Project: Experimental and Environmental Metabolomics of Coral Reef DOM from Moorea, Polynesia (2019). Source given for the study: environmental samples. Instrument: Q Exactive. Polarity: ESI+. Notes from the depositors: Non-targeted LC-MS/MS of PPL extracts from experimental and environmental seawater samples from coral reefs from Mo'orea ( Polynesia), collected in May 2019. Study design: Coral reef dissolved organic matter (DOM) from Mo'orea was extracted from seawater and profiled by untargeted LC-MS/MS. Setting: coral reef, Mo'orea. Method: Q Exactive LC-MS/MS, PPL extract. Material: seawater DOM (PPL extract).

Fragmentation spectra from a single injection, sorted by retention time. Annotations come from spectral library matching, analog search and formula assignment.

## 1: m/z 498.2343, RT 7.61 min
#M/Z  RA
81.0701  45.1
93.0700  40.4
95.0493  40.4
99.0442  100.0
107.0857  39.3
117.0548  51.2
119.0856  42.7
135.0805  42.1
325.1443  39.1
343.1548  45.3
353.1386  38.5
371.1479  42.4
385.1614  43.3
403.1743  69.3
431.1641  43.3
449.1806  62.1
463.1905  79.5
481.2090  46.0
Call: The ion is C24H36NO10+. (p = 0.99).
Peak formulas, by exact mass: 81.0701 C6H9+ | 93.0700 C7H9+ | 95.0493 C6H7O+ | 99.0442 C5H7O2+ | 107.0857 C8H11+ | 117.0548 C5H9O3+ | 119.0856 C9H11+ | 135.0805 C9H11O+ | 353.1386 C21H21O5+ | 371.1479 C21H23O6+ | 403.1743 C22H27O7+ (loss of C2H9NO3) | 449.1806 C23H29O9+ (loss of CH7NO)

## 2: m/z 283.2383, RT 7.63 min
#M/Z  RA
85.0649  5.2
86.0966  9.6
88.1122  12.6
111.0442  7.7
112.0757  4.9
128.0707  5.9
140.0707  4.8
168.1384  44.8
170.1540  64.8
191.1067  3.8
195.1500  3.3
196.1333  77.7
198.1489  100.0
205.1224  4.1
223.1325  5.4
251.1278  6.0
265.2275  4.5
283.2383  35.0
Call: The ion is C16H31N2O2+. (p = 0.99).
Peak formulas, by exact mass: 85.0649 C5H9O+ | 86.0966 C5H12N+ | 88.1122 C5H14N+ | 111.0442 C6H7O2+ | 112.0757 C6H10NO+ | 128.0707 C6H10NO2+ | 140.0707 C7H10NO2+ | 168.1384 C10H18NO+ | 170.1540 C10H20NO+ | 196.1333 C11H18NO2+ (loss of C5H13N) | 198.1489 C11H20NO2+ (loss of C5H11N) | 265.2275 C16H29N2O+ (loss of H2O) | 283.2383 precursor

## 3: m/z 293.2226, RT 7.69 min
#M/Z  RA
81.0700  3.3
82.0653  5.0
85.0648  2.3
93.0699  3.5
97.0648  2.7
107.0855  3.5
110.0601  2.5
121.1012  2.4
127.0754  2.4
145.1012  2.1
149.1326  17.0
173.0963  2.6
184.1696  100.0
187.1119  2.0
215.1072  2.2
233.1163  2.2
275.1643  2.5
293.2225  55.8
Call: The ion is C17H29N2O2+. (p = 0.97).
Peak formulas, by exact mass: 82.0653 C5H8N+ | 149.1326 C11H17+ | 184.1696 C11H22NO+ | 293.2225 precursor

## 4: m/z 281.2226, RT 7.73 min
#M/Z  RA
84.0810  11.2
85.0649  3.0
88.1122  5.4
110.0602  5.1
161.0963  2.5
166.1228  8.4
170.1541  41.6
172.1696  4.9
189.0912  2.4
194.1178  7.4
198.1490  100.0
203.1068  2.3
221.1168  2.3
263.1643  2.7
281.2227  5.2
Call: The ion is C16H29N2O2+. (p = 0.99).
Peak formulas, by exact mass: 84.0810 C5H10N+ | 88.1122 C5H14N+ | 110.0602 C6H8NO+ | 166.1228 C10H16NO+ | 170.1541 C10H20NO+ | 172.1696 C10H22NO+ | 194.1178 C11H16NO2+ (loss of C5H13N) | 198.1490 C11H20NO2+ (loss of C5H9N) | 281.2227 precursor

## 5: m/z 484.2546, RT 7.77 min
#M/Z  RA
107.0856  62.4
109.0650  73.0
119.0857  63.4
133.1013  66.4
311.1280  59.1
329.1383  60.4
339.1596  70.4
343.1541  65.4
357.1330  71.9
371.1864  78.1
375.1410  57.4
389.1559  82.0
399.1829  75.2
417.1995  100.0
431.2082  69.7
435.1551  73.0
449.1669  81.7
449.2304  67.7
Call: The ion is C24H38NO9+. (p = 0.98).
Peak formulas, by exact mass: 107.0856 C8H11+ | 109.0650 C7H9O+ | 119.0857 C9H11+ | 133.1013 C10H13+ | 339.1596 C21H23O4+ | 371.1864 C22H27O5+ | 417.1995 C19H31NO9+• | 431.2082 C24H31O7+ (loss of 2 H2O + NH3)

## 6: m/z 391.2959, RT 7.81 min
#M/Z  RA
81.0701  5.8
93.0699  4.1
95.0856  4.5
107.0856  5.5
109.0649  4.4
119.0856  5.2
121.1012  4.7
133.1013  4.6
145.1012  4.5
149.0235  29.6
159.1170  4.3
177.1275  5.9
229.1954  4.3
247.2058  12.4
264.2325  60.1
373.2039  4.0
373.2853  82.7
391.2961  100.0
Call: The ion is C23H39N2O3+. (p = 0.91).
Peak formulas, by exact mass: 81.0701 C6H9+ | 93.0699 C7H9+ | 95.0856 C7H11+ | 107.0856 C8H11+ | 109.0649 C7H9O+ | 119.0856 C9H11+ | 121.1012 C9H13+ | 133.1013 C10H13+ | 145.1012 C11H13+ | 149.0235 C8H5O3+ | 159.1170 C12H15+ | 177.1275 C12H17O+ | 229.1954 C17H25+ | 247.2058 C17H27O+ | 264.2325 C17H30NO+ | 373.2853 C23H37N2O2+ (loss of H2O) | 391.2961 precursor

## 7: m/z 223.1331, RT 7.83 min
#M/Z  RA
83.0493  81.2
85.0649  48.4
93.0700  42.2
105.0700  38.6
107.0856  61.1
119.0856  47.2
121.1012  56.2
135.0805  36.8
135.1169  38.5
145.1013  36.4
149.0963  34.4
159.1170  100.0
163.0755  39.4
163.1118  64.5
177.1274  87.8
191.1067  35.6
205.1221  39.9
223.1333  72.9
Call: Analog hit: Eremofortin B | CC(C)=C1CC2(C)C(=CC1=O)C1OC1C(O)C2C | [M+H]+ | delta -26.0157 | -C2H2. Formula C13H18O3, [M+H]+. The link is tentative.
Peak formulas, by exact mass: 83.0493 C5H7O+ | 93.0700 C7H9+ | 105.0700 C8H9+ | 107.0856 C8H11+ | 119.0856 C9H11+ | 121.1012 C9H13+ | 135.0805 C9H11O+ (loss of C4H8O2) | 135.1169 C10H15+ (loss of C3H4O3) | 145.1013 C11H13+ (loss of C2H6O3) | 149.0963 C10H13O+ (loss of C3H6O2) | 159.1170 C12H15+ (loss of CH2O2 + H2O) | 163.0755 C10H11O2+ (loss of C3H8O) | 163.1118 C11H15O+ (loss of C2H4O2) | 177.1274 C12H17O+ (loss of CH2O2) | 191.1067 C12H15O2+ (loss of CH4O) | 205.1221 C13H17O2+ (loss of H2O) | 223.1333 precursor

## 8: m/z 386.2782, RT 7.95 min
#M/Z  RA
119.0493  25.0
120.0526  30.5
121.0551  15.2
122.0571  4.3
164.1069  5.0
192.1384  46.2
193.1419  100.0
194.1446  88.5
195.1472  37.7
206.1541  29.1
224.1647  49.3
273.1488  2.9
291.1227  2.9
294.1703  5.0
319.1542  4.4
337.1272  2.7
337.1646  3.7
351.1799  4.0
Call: Unknown.

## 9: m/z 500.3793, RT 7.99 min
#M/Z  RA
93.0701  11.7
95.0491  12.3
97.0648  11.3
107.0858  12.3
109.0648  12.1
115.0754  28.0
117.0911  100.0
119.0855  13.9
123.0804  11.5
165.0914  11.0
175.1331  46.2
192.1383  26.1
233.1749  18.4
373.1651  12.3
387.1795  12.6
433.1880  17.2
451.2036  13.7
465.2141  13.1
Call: The ion is C24H54NO9+. Likely class: Organooxygen compounds. (p = 1.00).
Peak formulas, by exact mass: 93.0701 C7H9+ | 95.0491 C6H7O+ | 97.0648 C6H9O+ | 107.0858 C8H11+ | 109.0648 C7H9O+ | 115.0754 C6H11O2+ | 117.0911 C6H13O2+ | 119.0855 C9H11+ | 123.0804 C8H11O+ | 165.0914 C10H13O2+ | 175.1331 C9H19O3+ | 192.1383 C12H18NO+ | 233.1749 C12H25O4+

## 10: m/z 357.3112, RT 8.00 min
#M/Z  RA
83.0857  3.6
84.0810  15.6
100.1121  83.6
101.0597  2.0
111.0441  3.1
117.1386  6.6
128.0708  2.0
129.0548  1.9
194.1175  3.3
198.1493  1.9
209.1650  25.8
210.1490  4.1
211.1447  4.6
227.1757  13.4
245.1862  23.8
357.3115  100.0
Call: C20H41N2O3+; most likely C20H40N2O3 as [M+H]+. No structure assigned. Likely class: Fatty Acyls. (p = 0.97).
Peak formulas, by exact mass: 83.0857 C6H11+ | 84.0810 C5H10N+ | 100.1121 C6H14N+ | 117.1386 C6H17N2+ | 227.1757 C12H23N2O2+ | 245.1862 C12H25N2O3+ | 357.3115 precursor

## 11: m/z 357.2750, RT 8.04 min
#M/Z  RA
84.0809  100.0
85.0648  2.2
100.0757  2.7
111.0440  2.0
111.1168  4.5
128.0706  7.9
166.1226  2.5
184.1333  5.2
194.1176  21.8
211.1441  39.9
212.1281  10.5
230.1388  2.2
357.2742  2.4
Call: Tentative composition C19H37N2O4+. (p = 0.80).
Peak formulas, by exact mass: 84.0809 C5H10N+ | 111.1168 C8H15+ | 128.0706 C6H10NO2+ | 184.1333 C10H18NO2+ | 194.1176 C11H16NO2+ | 211.1441 C11H19N2O2+ | 212.1281 C11H18NO3+ | 357.2742 precursor

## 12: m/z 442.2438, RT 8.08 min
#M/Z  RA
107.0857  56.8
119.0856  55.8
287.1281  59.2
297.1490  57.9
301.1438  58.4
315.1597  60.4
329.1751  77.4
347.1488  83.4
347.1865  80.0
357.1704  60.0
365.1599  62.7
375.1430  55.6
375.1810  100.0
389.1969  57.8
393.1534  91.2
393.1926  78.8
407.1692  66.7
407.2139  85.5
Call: C22H36NO8+; most likely C22H32O8 as [M+NH4]+. No structure assigned. (p = 0.95).
Peak formulas, by exact mass: 107.0857 C8H11+ | 119.0856 C9H11+ | 297.1490 C19H21O3+ | 315.1597 C19H23O4+ | 329.1751 C20H25O4+ | 347.1488 C19H23O6+ (loss of C3H13NO2) | 347.1865 C20H27O5+ (loss of C2H9NO3) | 357.1704 C21H25O5+ (loss of CH11NO3) | 365.1599 C19H25O7+ (loss of C3H11NO) | 375.1810 C21H27O6+ (loss of CH9NO2) | 389.1969 C22H29O6+ (loss of 2 H2O + NH3)

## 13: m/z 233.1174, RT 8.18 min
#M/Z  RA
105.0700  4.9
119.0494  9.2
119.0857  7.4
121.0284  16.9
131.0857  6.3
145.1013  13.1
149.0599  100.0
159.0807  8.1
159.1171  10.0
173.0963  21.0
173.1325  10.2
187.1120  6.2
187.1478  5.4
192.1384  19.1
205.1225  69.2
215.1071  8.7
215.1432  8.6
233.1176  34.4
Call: The ion is C14H17O3+. (p = 1.00).
Peak formulas, by exact mass: 105.0700 C8H9+ | 119.0494 C8H7O+ | 119.0857 C9H11+ | 121.0284 C7H5O2+ | 131.0857 C10H11+ | 145.1013 C11H13+ (loss of C3H4O3) | 149.0599 C9H9O2+ (loss of C5H8O) | 159.0807 C11H11O+ (loss of C3H6O2) | 159.1171 C12H15+ (loss of C2H2O3) | 173.0963 C12H13O+ (loss of C2H4O2) | 187.1120 C13H15O+ (loss of CH2O2) | 205.1225 C13H17O2+ (loss of CO) | 215.1071 C14H15O2+ (loss of H2O) | 233.1176 precursor

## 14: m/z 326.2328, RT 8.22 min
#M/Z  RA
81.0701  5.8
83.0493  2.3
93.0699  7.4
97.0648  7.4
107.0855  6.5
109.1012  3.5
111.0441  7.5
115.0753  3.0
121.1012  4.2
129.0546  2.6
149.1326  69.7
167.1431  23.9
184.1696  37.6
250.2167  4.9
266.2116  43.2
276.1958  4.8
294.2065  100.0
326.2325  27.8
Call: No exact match. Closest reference: FA 11:1 amide of valine ([M+H]+ 284.2220), shifted by +42.0106 (+C2H2O). That gives C18H31NO4 ([M+H]+). The link is tentative.
Peak formulas, by exact mass: 81.0701 C6H9+ | 93.0699 C7H9+ | 97.0648 C6H9O+ | 107.0855 C8H11+ | 109.1012 C8H13+ | 121.1012 C9H13+ | 149.1326 C11H17+ | 167.1431 C11H19O+ | 266.2116 C16H28NO2+ (loss of C2H4O2) | 294.2065 C17H28NO3+ (loss of CH4O) | 326.2325 precursor

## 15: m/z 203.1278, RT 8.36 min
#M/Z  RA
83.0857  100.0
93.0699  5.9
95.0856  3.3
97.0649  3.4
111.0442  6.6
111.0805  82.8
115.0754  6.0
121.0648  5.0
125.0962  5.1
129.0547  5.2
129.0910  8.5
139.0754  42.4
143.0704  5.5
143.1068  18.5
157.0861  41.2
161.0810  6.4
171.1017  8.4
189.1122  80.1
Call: C10H19O4+; most likely C10H18O4 as [M+H]+. No structure assigned. Likely class: Fatty Acyls. (p = 0.99).
Structure candidates for C10H18O4 [M+H]+, most likely first: 8-ethoxy-8-oxooctanoic acid, CCOC(=O)CCCCCCC(=O)O: 0.18 | Dimethyl suberate, COC(=O)CCCCCCC(=O)OC: 0.13 | Sebacic acid, O=C(O)CCCCCCCCC(=O)O: 0.09 | COC(=O)CCCCCCCC(=O)O: 0.08 | not listed: 0.52
Peak formulas, by exact mass: 83.0857 C6H11+ | 93.0699 C7H9+ | 111.0442 C6H7O2+ (loss of C4H12O2) | 111.0805 C7H11O+ (loss of C3H8O3) | 115.0754 C6H11O2+ (loss of C4H8O2) | 121.0648 C8H9O+ (loss of C2H10O3) | 125.0962 C8H13O+ (loss of C2H6O3) | 129.0547 C6H9O3+ (loss of C4H10O) | 129.0910 C7H13O2+ (loss of C3H6O2) | 139.0754 C8H11O2+ (loss of C2H8O2) | 143.0704 C7H11O3+ (loss of C3H8O) | 143.1068 C8H15O2+ (loss of C2H4O2) | 157.0861 C8H13O3+ (loss of C2H6O) | 161.0810 C7H13O4+ (loss of C3H6) | 171.1017 C9H15O3+ (loss of CH4O) | 189.1122 C9H17O4+ (loss of CH2)

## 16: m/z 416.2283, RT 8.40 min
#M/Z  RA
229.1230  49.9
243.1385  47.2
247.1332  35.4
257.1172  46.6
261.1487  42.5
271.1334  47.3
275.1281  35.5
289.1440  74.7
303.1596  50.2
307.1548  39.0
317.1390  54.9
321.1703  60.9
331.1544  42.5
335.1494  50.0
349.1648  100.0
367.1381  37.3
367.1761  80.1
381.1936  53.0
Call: C20H34NO8+; most likely C20H30O8 as [M+NH4]+. No structure assigned. (p = 0.98).
Peak formulas, by exact mass: 271.1334 C17H19O3+ | 289.1440 C17H21O4+ | 303.1596 C18H23O4+ | 307.1548 C17H23O5+ | 317.1390 C18H21O5+ (loss of C2H13NO3) | 321.1703 C18H25O5+ (loss of C2H9NO3) | 331.1544 C19H23O5+ (loss of CH11NO3) | 335.1494 C18H23O6+ (loss of C2H11NO2) | 349.1648 C19H25O6+ (loss of CH9NO2) | 367.1761 C19H27O7+ (loss of CH7NO)

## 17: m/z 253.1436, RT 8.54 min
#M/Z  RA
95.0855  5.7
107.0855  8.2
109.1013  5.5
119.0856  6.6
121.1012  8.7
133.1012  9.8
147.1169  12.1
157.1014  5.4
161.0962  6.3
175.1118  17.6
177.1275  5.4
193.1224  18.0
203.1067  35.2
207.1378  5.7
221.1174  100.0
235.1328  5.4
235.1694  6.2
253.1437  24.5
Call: Level 3: related to the [M+H]+ ion of Methyl jasmonate, CCC=CCC1C(=O)CCC1CC(=O)OC, with +CO (+27.9949 Da). So [M+H]+ of C14H20O4. The link is tentative.
Peak formulas, by exact mass: 95.0855 C7H11+ | 107.0855 C8H11+ | 109.1013 C8H13+ | 119.0856 C9H11+ | 121.1012 C9H13+ | 133.1012 C10H13+ | 147.1169 C11H15+ | 161.0962 C11H13O+ (loss of C3H8O3) | 175.1118 C12H15O+ (loss of C2H6O3) | 177.1275 C12H17O+ (loss of C2H4O3) | 193.1224 C12H17O2+ (loss of C2H4O2) | 203.1067 C13H15O2+ (loss of CH6O2) | 207.1378 C13H19O2+ (loss of CH2O2) | 221.1174 C13H17O3+ (loss of CH4O) | 235.1328 C14H19O3+ (loss of H2O) | 253.1437 precursor

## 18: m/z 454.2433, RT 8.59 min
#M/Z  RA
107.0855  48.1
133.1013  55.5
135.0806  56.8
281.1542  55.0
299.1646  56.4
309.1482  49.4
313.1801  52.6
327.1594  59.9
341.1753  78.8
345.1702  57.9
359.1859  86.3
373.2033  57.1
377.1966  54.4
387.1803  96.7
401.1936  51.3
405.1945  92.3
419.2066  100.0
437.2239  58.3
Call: C23H36NO8+; most likely C23H32O8 as [M+NH4]+. No structure assigned. Likely class: Prenol lipids. (p = 0.99).
Peak formulas, by exact mass: 107.0855 C8H11+ | 133.1013 C10H13+ | 135.0806 C9H11O+ | 309.1482 C20H21O3+ | 313.1801 C20H25O3+ | 327.1594 C20H23O4+ | 341.1753 C21H25O4+ | 345.1702 C20H25O5+ | 359.1859 C21H27O5+ (loss of C2H9NO3) | 377.1966 C21H29O6+ (loss of C2H7NO2) | 387.1803 C22H27O6+ (loss of CH9NO2) | 419.2066 C23H31O7+ (loss of H2O + NH3)

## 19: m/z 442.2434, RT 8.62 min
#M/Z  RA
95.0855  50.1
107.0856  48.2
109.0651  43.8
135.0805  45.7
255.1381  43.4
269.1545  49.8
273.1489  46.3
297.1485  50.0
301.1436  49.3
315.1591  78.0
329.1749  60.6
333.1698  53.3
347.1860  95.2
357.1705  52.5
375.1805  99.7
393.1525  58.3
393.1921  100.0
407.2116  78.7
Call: C22H36NO8+; most likely C22H32O8 as [M+NH4]+. No structure assigned. (p = 0.96).
Peak formulas, by exact mass: 95.0855 C7H11+ | 107.0856 C8H11+ | 109.0651 C7H9O+ | 135.0805 C9H11O+ | 297.1485 C19H21O3+ | 315.1591 C19H23O4+ | 329.1749 C20H25O4+ | 333.1698 C19H25O5+ | 347.1860 C20H27O5+ (loss of C2H9NO3) | 357.1705 C21H25O5+ (loss of CH11NO3) | 375.1805 C21H27O6+ (loss of CH9NO2) | 393.1921 C21H29O7+ (loss of CH7NO)

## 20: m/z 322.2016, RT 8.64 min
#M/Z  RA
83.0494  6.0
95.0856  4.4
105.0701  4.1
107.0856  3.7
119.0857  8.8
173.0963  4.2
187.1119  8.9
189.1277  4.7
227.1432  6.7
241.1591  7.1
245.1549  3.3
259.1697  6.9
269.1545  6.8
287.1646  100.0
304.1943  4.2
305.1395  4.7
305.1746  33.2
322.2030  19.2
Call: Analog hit: Psilostachyin B | C=C1C(=O)OC2C1CCC(C)=C1CCC(=O)OC12C | [M+NH4]+ | delta +42.0470 | +C3H6. Likely C18H24O4, observed as [M+NH4]+. Treat the relationship as a lead only.
Peak formulas, by exact mass: 105.0701 C8H9+ | 107.0856 C8H11+ | 119.0857 C9H11+ | 187.1119 C13H15O+ | 189.1277 C13H17O+ | 227.1432 C16H19O+ (loss of C2H9NO3) | 241.1591 C17H21O+ (loss of CH7NO3) | 259.1697 C17H23O2+ (loss of CH5NO2) | 269.1545 C18H21O2+ (loss of 2 H2O + NH3) | 287.1646 C18H23O3+ (loss of H2O + NH3) | 305.1746 C18H25O4+ (loss of NH3) | 322.2030 precursor

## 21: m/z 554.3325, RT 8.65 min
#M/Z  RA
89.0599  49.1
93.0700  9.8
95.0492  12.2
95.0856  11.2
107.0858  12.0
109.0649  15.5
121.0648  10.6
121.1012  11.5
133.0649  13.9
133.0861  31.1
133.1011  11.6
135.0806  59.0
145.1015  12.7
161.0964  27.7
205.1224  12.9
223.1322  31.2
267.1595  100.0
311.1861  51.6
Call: C29H48NO9+; most likely C29H44O9 as [M+NH4]+. No structure assigned. (p = 0.91).
Structure candidates for C29H44O9 [M+NH4]+, most likely first: CC(C)(c1ccc(OCCOCCOCCO)cc1)c1ccc(OCCOCCOCCOCCO)cc1 (in silico): 0.16 | CC(C)(c1ccc(OCCOCCOCCO)cc1)c1ccc(OCCOCCOCCO)c(CCO)c1: 0.06 | not listed: 0.78
Peak formulas, by exact mass: 89.0599 C4H9O2+ | 93.0700 C7H9+ | 95.0492 C6H7O+ | 95.0856 C7H11+ | 107.0858 C8H11+ | 109.0649 C7H9O+ | 121.0648 C8H9O+ | 121.1012 C9H13+ | 133.0649 C9H9O+ | 133.0861 C6H13O3+ | 133.1011 C10H13+ | 135.0806 C9H11O+ | 145.1015 C11H13+ | 161.0964 C11H13O+ | 205.1224 C13H17O2+ | 223.1322 C13H19O3+ | 267.1595 C15H23O4+ | 311.1861 C17H27O5+

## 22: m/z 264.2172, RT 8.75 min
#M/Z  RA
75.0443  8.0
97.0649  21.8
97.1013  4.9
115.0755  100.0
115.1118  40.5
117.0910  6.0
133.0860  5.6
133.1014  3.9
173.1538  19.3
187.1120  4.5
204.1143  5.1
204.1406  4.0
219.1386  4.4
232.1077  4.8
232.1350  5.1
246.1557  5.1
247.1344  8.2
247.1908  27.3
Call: C13H30NO4+; most likely C13H26O4 as [M+NH4]+. No structure assigned. (p = 0.96).
Peak formulas, by exact mass: 75.0443 C3H7O2+ | 97.0649 C6H9O+ | 97.1013 C7H13+ | 115.0755 C6H11O2+ | 115.1118 C7H15O+ | 117.0910 C6H13O2+ | 133.0860 C6H13O3+ | 173.1538 C10H21O2+ (loss of C3H9NO2) | 247.1908 C13H27O4+ (loss of NH3)

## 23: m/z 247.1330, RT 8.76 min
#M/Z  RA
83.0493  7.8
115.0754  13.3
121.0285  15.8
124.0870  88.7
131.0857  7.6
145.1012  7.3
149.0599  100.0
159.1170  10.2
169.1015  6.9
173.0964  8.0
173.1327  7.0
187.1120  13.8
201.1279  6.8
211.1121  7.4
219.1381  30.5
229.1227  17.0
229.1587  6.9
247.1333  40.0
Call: The ion is C15H19O3+. (p = 1.00).
Peak formulas, by exact mass: 83.0493 C5H7O+ | 115.0754 C6H11O2+ | 121.0285 C7H5O2+ | 131.0857 C10H11+ | 145.1012 C11H13+ | 149.0599 C9H9O2+ (loss of C6H10O) | 159.1170 C12H15+ (loss of C3H4O3) | 169.1015 C13H13+ (loss of C2H6O3) | 173.0964 C12H13O+ (loss of C3H6O2) | 173.1327 C13H17+ (loss of C2H2O3) | 187.1120 C13H15O+ (loss of C2H4O2) | 201.1279 C14H17O+ (loss of CH2O2) | 211.1121 C15H15O+ (loss of 2 H2O) | 219.1381 C14H19O2+ (loss of CO) | 229.1227 C15H17O2+ (loss of H2O) | 247.1333 precursor

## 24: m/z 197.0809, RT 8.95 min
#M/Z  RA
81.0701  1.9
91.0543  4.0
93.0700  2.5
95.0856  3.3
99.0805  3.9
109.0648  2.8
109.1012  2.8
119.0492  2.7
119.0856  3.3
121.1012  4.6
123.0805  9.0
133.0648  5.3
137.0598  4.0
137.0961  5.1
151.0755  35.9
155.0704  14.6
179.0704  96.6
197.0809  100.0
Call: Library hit: Xanthoxylin; C10H12O4; [M+H]+; COc1cc(O)c(C(C)=O)c(OC)c1. Compound class: Organic oxygen compounds > Organooxygen compounds.
Peak formulas, by exact mass: 91.0543 C7H7+ | 93.0700 C7H9+ | 109.0648 C7H9O+ (loss of C3H4O3) | 119.0492 C8H7O+ (loss of C2H6O3) | 123.0805 C8H11O+ (loss of C2H2O3) | 133.0648 C9H9O+ (loss of CH2O2 + H2O) | 137.0598 C8H9O2+ (loss of C2H4O2) | 151.0755 C9H11O2+ (loss of CH2O2) | 155.0704 C8H11O3+ (loss of C2H2O) | 179.0704 C10H11O3+ (loss of H2O) | 197.0809 precursor

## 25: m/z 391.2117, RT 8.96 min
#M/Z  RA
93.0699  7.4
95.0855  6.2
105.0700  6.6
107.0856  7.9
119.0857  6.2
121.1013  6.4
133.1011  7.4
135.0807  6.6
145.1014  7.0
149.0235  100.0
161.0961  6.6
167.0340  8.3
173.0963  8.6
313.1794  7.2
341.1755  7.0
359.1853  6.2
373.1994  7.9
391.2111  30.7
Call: The ion is C22H31O6+. (p = 1.00).
Peak formulas, by exact mass: 93.0699 C7H9+ | 95.0855 C7H11+ | 105.0700 C8H9+ | 107.0856 C8H11+ | 119.0857 C9H11+ | 121.1013 C9H13+ | 133.1011 C10H13+ | 135.0807 C9H11O+ | 145.1014 C11H13+ | 149.0235 C8H5O3+ | 161.0961 C11H13O+ | 167.0340 C8H7O4+ | 173.0963 C12H13O+ | 313.1794 C20H25O3+ (loss of C2H6O3) | 341.1755 C21H25O4+ (loss of CH6O2) | 359.1853 C21H27O5+ (loss of CH4O) | 391.2111 precursor

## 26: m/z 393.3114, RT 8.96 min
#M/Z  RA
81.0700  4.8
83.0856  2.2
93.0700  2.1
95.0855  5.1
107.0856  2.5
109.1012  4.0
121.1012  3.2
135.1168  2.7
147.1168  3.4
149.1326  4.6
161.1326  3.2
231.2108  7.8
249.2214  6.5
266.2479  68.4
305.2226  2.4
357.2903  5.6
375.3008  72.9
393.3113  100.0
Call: The ion is C23H41N2O3+. (p = 0.94).
Peak formulas, by exact mass: 81.0700 C6H9+ | 95.0855 C7H11+ | 109.1012 C8H13+ | 121.1012 C9H13+ | 147.1168 C11H15+ | 149.1326 C11H17+ | 161.1326 C12H17+ | 231.2108 C17H27+ | 249.2214 C17H29O+ | 266.2479 C17H32NO+ | 357.2903 C23H37N2O+ (loss of 2 H2O) | 375.3008 C23H39N2O2+ (loss of H2O) | 393.3113 precursor

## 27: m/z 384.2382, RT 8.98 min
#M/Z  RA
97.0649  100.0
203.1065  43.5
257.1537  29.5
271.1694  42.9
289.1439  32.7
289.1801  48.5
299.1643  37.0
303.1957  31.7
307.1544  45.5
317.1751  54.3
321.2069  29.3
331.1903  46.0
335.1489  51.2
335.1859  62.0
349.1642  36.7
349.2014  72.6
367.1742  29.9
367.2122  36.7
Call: C20H34NO6+; most likely C20H30O6 as [M+NH4]+. No structure assigned. (p = 0.96).
Peak formulas, by exact mass: 97.0649 C6H9O+ | 203.1065 C13H15O2+ | 257.1537 C17H21O2+ | 271.1694 C18H23O2+ | 289.1439 C17H21O4+ (loss of C3H13NO2) | 289.1801 C18H25O3+ (loss of C2H9NO3) | 299.1643 C19H23O3+ (loss of CH11NO3) | 303.1957 C19H27O3+ (loss of CH7NO3) | 307.1544 C17H23O5+ (loss of C3H11NO) | 317.1751 C19H25O4+ (loss of CH9NO2) | 321.2069 C19H29O4+ (loss of CH5NO2) | 331.1903 C20H27O4+ (loss of 2 H2O + NH3) | 335.1859 C19H27O5+ (loss of CH7NO) | 349.2014 C20H29O5+ (loss of H2O + NH3) | 367.2122 C20H31O6+ (loss of NH3)

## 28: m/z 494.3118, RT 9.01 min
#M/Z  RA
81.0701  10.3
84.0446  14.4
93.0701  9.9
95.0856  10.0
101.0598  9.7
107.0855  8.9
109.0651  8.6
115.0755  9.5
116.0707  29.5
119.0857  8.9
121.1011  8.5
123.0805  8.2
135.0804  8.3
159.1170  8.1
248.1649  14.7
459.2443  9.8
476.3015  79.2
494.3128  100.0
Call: The ion is C27H44NO7+. (p = 1.00).
Peak formulas, by exact mass: 81.0701 C6H9+ | 84.0446 C4H6NO+ | 93.0701 C7H9+ | 95.0856 C7H11+ | 101.0598 C5H9O2+ | 107.0855 C8H11+ | 109.0651 C7H9O+ | 115.0755 C6H11O2+ | 116.0707 C5H10NO2+ | 119.0857 C9H11+ | 121.1011 C9H13+ | 123.0805 C8H11O+ | 135.0804 C9H11O+ | 159.1170 C12H15+ | 248.1649 C15H22NO2+ | 476.3015 C27H42NO6+ (loss of H2O) | 494.3128 precursor

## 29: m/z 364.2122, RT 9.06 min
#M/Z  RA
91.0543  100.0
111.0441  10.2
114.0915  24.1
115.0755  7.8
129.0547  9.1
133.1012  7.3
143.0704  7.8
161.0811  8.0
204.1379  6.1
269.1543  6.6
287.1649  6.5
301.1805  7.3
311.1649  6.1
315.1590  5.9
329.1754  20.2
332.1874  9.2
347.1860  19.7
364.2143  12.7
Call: The ion is C20H30NO5+. (p = 0.98).
Peak formulas, by exact mass: 91.0543 C7H7+ | 111.0441 C6H7O2+ | 114.0915 C6H12NO+ | 115.0755 C6H11O2+ | 129.0547 C6H9O3+ | 133.1012 C10H13+ | 143.0704 C7H11O3+ | 161.0811 C7H13O4+ | 204.1379 C13H18NO+ | 269.1543 C18H21O2+ (loss of C2H9NO3) | 287.1649 C18H23O3+ (loss of C2H7NO2) | 301.1805 C19H25O3+ (loss of CH5NO2) | 311.1649 C20H23O3+ (loss of 2 H2O + NH3) | 315.1590 C19H23O4+ (loss of CH7NO) | 329.1754 C20H25O4+ (loss of H2O + NH3) | 347.1860 C20H27O5+ (loss of NH3) | 364.2143 precursor
